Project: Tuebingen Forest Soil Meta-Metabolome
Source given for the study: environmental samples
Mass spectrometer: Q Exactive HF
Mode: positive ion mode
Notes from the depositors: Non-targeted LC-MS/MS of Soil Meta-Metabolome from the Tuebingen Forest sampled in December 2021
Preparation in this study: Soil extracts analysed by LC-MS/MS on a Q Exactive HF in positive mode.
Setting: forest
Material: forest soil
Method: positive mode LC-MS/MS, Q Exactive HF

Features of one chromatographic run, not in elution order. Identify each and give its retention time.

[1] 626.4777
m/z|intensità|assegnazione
67.0548|65|C5H7+
69.0705|42|C5H9+
74.0970|100|
79.0548|53|C6H7+
81.0704|79|C6H9+
91.0547|47|C7H7+
93.0703|74|C7H9+
95.0859|72|C7H11+
97.0651|41|C6H9O+
105.0702|54|C8H9+
107.0858|47|C8H11+
109.1015|38|C8H13+
119.0857|46|C9H11+
131.0856|35|
133.1012|45|
147.1168|41|
159.1169|34|
173.1324|70|
Annotation: Ion formula C39H64NO5+; adduct and structure open. Confidence 0.99. RT = 10.9 min

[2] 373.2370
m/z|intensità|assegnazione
57.0706|3|
67.0548|11|C5H7+
79.0548|13|C6H7+
81.0704|45|C6H9+
82.0737|3|
91.0547|3|
93.0703|31|C7H9+
95.0859|5|C7H11+
107.0858|4|
121.1013|11|
123.1169|30|
124.1204|3|
131.0856|4|
149.0961|28|C10H13O+
150.0994|3|
151.1117|100|C10H15O+
152.1151|9|
373.2359|11|C23H33O4+ (precursor)
Annotation: Ion formula C23H33O4+; adduct and structure open. Confidence 0.96. RT = 11.1 min

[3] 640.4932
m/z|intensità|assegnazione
57.0705|18|C4H9+
69.0705|9|C5H9+
74.0970|100|
81.0704|19|C6H9+
95.0859|17|C7H11+
107.0858|9|C8H11+
109.1014|13|C8H13+
121.1013|9|
123.1169|8|
133.1011|13|
135.1169|8|
145.1011|13|
147.1168|10|
159.1167|14|
173.1324|28|
191.1793|34|C14H23+
273.0755|10|C15H13O5+
395.3667|22|C29H47+
Annotation: Ion formula C40H66NO5+; adduct and structure open. Confidence 0.98. RT = 11.3 min

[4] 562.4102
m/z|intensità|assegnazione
57.0706|27|C4H9+
67.0549|31|C5H7+
69.0341|43|C4H5O+
69.0705|71|C5H9+
74.0970|56|C4H12N+
81.0704|87|C6H9+
83.0861|30|C6H11+
95.0496|27|C6H7O+
95.0859|33|C7H11+
109.0651|25|C7H9O+
109.1015|33|C8H13+
123.1170|83|
151.1117|100|C10H15O+
153.1274|67|C10H17O+
356.2581|71|C23H34NO2+
375.2528|40|C23H35O4+
377.2685|91|C23H37O4+
378.2718|23|
Annotation: Tentative composition C33H56NO6+. Confidence 0.82. RT = 11.1 min

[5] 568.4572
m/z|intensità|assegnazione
57.0706|69|C4H9+
67.0549|57|C5H7+
69.0705|100|C5H9+
71.0862|72|C5H11+
74.0970|99|C4H12N+
81.0704|95|C6H9+
83.0860|52|C6H11+
85.1017|42|C6H13+
93.0704|42|C7H9+
95.0860|98|C7H11+
107.0859|37|C8H11+
109.1014|40|C8H13+
135.1169|61|
155.0856|36|C12H11+
155.1430|47|C10H19O+
173.1325|36|
379.2842|33|C23H39O4+
381.2996|65|C23H41O4+
Annotation: Tentative composition C33H62NO6+. Confidence 0.63. RT = 11.7 min

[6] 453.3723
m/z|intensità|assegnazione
57.0706|5|C4H9+
69.0705|6|C5H9+
81.0704|8|C6H9+
93.0702|5|C7H9+
95.0859|21|C7H11+
107.0858|9|C8H11+
109.1014|16|C8H13+
121.1013|12|
123.1170|6|
135.1167|11|
149.1324|22|
163.1480|19|C12H19+
205.1584|8|C14H21O+
205.1949|100|C15H25+
206.1983|18|
233.1534|49|C15H21O2+
234.1567|9|
453.3744|10|C31H49O2+ (precursor)
Annotation: Ion formula C31H49O2+; adduct and structure open. Another ion of the same compound would help confirm this. Confidence 0.93. RT = 10.9 min

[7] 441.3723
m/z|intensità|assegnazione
57.0706|3|
69.0706|4|
81.0704|6|C6H9+
93.0703|4|
95.0859|15|C7H11+
107.0858|7|C8H11+
109.1015|11|C8H13+
119.0857|4|C9H11+
121.1013|8|
123.1170|3|
133.1012|3|
135.1169|13|
137.1326|3|
149.1324|8|
161.1326|4|
163.1481|6|C12H19+
191.1793|100|C14H23+
192.1828|17|
Annotation: Ion formula C30H49O2+; adduct and structure open. Class: Prenol lipids. Confidence 1.00. RT = 11.5 min.
Candidates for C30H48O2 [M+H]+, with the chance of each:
Oleanolic aldehyde, CC1(C)CCC2(C=O)CCC3(C)C(=CCC4C5(C)CCC(O)C(C)(C)C5CCC43C)C2C1 (10%)
not listed (90%)

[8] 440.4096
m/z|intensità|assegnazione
57.0706|20|C4H9+
60.0451|18|C2H6NO+
69.0704|27|C5H9+
81.0704|37|C6H9+
93.0703|21|C7H9+
95.0859|56|C7H11+
107.0859|33|C8H11+
109.1014|41|C8H13+
121.1012|46|
123.1170|22|
133.1011|18|
135.1167|42|
137.1324|24|C10H17+
149.1324|49|
163.1480|17|C12H19+
177.1638|32|C13H21+
191.1792|100|C14H23+
425.3782|19|
Annotation: Tentative composition C27H54NO3+. Confidence 0.58. RT = 11.0 min

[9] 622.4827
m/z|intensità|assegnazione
57.0706|10|C4H9+
67.0549|10|C5H7+
69.0705|14|C5H9+
74.0970|39|
81.0704|22|C6H9+
83.0860|11|C6H11+
95.0859|32|C7H11+
107.0858|13|C8H11+
109.1015|27|C8H13+
121.1013|17|
123.1169|14|
133.1013|15|
135.1168|21|
149.1325|12|
159.1169|10|
173.1324|19|
191.1794|100|C14H23+
192.1829|15|
Annotation: Ion formula C40H64NO4+; adduct and structure open. Confidence 0.99. RT = 11.1 min

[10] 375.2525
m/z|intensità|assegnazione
57.0706|11|C4H9+
67.0549|29|C5H7+
69.0705|3|
79.0548|4|C6H7+
81.0704|100|C6H9+
82.0737|7|
95.0496|35|C6H7O+
95.0859|20|C7H11+
107.0858|5|C8H11+
109.0651|35|C7H9O+
109.1014|19|C8H13+
110.0683|3|
123.1169|92|
124.1203|10|
133.1012|3|
151.1117|75|C10H15O+
152.1150|9|
375.2527|13|C23H35O4+ (precursor)
Annotation: Ion formula C23H35O4+; adduct and structure open. Confidence 0.98. RT = 10.9 min

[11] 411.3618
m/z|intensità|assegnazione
57.0705|7|C4H9+
67.0548|4|C5H7+
69.0704|8|C5H9+
71.0861|7|C5H11+
79.0548|5|C6H7+
81.0704|64|C6H9+
83.0860|4|C6H11+
85.1016|5|C6H13+
93.0703|6|C7H9+
95.0859|12|C7H11+
97.1015|4|C7H13+
107.0494|12|C7H7O+
107.0858|6|C8H11+
109.1014|6|C8H13+
135.1168|6|
145.1011|4|
157.1011|8|
411.3614|100|C29H47O+ (precursor)
Annotation: Ion formula C29H47O+; adduct and structure open. Confidence 1.00. RT = 11.4 min

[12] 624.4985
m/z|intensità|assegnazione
57.0705|17|C4H9+
69.0705|11|C5H9+
74.0970|100|
81.0704|23|C6H9+
93.0702|10|C7H9+
95.0859|28|C7H11+
107.0858|13|C8H11+
109.1014|22|C8H13+
121.1013|16|
123.1169|11|
133.1011|13|
135.1167|16|
147.1165|12|
159.1166|12|
173.1324|21|
187.1115|24|C13H15O+
191.1791|54|C14H23+
327.2290|11|
Annotation: Ion formula C40H66NO4+; adduct and structure open. Confidence 0.98. RT = 11.0 min

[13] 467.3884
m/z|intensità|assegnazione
81.0705|55|C6H9+
95.0860|95|C7H11+
101.0601|52|C5H9O2+
107.0859|42|C8H11+
109.1015|93|C8H13+
119.0857|41|C9H11+
121.1013|53|
123.1170|46|
133.1013|40|
135.1169|57|
147.1169|27|
149.1325|83|
161.1325|30|
163.1482|53|C12H19+
175.1481|100|C13H19+
191.1795|28|C14H23+
205.1953|54|C15H25+
275.2003|73|C18H27O2+
Annotation: Ion formula C32H51O2+; adduct and structure open. Confidence 1.00. RT = 11.6 min

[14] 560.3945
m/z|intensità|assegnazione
57.0705|3|
67.0548|6|C5H7+
74.0970|5|C4H12N+
81.0703|25|C6H9+
95.0859|4|C7H11+
107.0857|3|
109.1014|3|
123.1168|20|
124.1203|2|
151.1116|100|C10H15O+
152.1149|12|
173.1323|2|
191.1789|2|
356.2588|5|C23H34NO2+
375.2522|48|
376.2559|13|
Annotation: Lipid: TG 30:6 (C33H50O6, [M+NH4]+). RT = 11.4 min

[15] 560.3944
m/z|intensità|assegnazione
57.0706|20|C4H9+
67.0549|19|C5H7+
69.0341|19|C4H5O+
69.0705|36|C5H9+
74.0970|62|
81.0704|60|C6H9+
95.0859|34|C7H11+
109.1014|26|C8H13+
121.1014|19|
123.1170|64|
147.0804|18|C10H11O+
151.1117|100|C10H15O+
153.1275|31|C10H17O+
173.1324|20|
191.1794|18|C14H23+
356.2582|85|C23H34NO2+
375.2524|45|C23H35O4+
377.2684|38|C23H37O4+
Annotation: Tentative composition C33H54NO6+. Confidence 0.88. RT = 11.0 min
